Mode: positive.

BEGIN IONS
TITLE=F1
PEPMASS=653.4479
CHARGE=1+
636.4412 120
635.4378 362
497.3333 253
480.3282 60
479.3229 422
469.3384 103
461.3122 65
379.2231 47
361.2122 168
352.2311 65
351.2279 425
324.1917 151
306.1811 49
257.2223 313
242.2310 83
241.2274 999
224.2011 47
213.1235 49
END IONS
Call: Ion C34H61N4O8+, likely [M+H]+ of C34H60N4O8; structure open. Class: Fatty Acyls. Estimated probability 0.87. Eluted at 7.0 min.
Annotated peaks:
- 213.1235 C10H17N2O3+
- 224.2011 C14H26NO+
- 241.2274 C14H29N2O+
- 257.2223 C14H29N2O2+
- 306.1811 C16H24N3O3+
- 324.1917 C16H26N3O4+
- 351.2279 C19H31N2O4+
- 361.2122 C20H29N2O4+
- 379.2231 C20H31N2O5+
- 469.3384 C24H45N4O5+
- 479.3229 C25H43N4O5+
- 497.3333 C25H45N4O6+
- 635.4378 C34H59N4O7+ (loss of H2O)

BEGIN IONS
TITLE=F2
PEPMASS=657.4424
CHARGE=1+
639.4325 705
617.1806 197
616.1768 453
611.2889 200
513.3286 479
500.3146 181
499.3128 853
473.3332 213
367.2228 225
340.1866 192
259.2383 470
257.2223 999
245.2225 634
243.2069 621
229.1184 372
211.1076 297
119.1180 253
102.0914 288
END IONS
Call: Ion C33H61N4O9+, likely [M+H]+ of C33H60N4O9; structure open. Class: Fatty Acyls. Estimated probability 0.96. Eluted at 7.0 min.
Annotated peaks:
- 102.0914 C5H12NO+
- 119.1180 C5H15N2O+
- 211.1076 C10H15N2O3+
- 229.1184 C10H17N2O4+
- 243.2069 C13H27N2O2+
- 245.2225 C13H29N2O2+
- 257.2223 C14H29N2O2+
- 259.2383 C14H31N2O2+
- 340.1866 C16H26N3O5+
- 367.2228 C19H31N2O5+
- 473.3332 C23H45N4O6+
- 499.3128 C24H43N4O7+
- 513.3286 C25H45N4O7+
- 639.4325 C33H59N4O8+ (loss of H2O)

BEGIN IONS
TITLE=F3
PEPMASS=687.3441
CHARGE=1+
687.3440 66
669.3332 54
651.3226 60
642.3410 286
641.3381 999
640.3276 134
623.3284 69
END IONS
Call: The ion is best explained as C30H46F3N8O7+. Eluted at 7.2 min.
Annotated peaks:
- 623.3284 C29H42F3N8O4+ (loss of CH2O2 + H2O)
- 640.3276 C29H44F2N7O7+ (loss of CH2FN)
- 641.3381 C29H44F3N8O5+ (loss of CH2O2)
- 651.3226 C30H42F3N8O5+ (loss of 2 H2O)
- 669.3332 C30H44F3N8O6+ (loss of H2O)
- 687.3440 C30H46F3N8O7+ precursor

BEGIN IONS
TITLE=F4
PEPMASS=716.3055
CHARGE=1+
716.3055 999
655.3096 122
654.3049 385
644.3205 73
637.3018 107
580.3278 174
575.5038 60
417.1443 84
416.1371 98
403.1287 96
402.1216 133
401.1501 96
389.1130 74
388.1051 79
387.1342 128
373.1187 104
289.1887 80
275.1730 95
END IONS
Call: Unassigned. Eluted at 7.3 min.

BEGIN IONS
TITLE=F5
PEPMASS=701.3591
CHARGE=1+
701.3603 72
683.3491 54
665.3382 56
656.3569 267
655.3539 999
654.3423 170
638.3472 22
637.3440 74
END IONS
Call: C37H46FN8O5+ fits the precursor and fragments; [M+H]+ of C37H45FN8O5. Structure not assigned. Eluted at 7.4 min.
Annotated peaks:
- 637.3440 C36H42FN8O2+ (loss of CH2O2 + H2O)
- 654.3423 C36H44N7O5+ (loss of CH2FN)
- 655.3539 C36H44FN8O3+ (loss of CH2O2)
- 665.3382 C37H42FN8O3+ (loss of 2 H2O)
- 683.3491 C37H44FN8O4+ (loss of H2O)
- 701.3603 C37H46FN8O5+ precursor

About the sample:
Species: Pedobacter sp. CF074
Instrument: Q Exactive
Material: culture supernatant
Extract: methanol-water (1:1)
Method: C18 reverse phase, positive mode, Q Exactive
Medium: R2A
Strain: Pedobacter sp. CF074
Title: Populus trees 153 microbial isolates
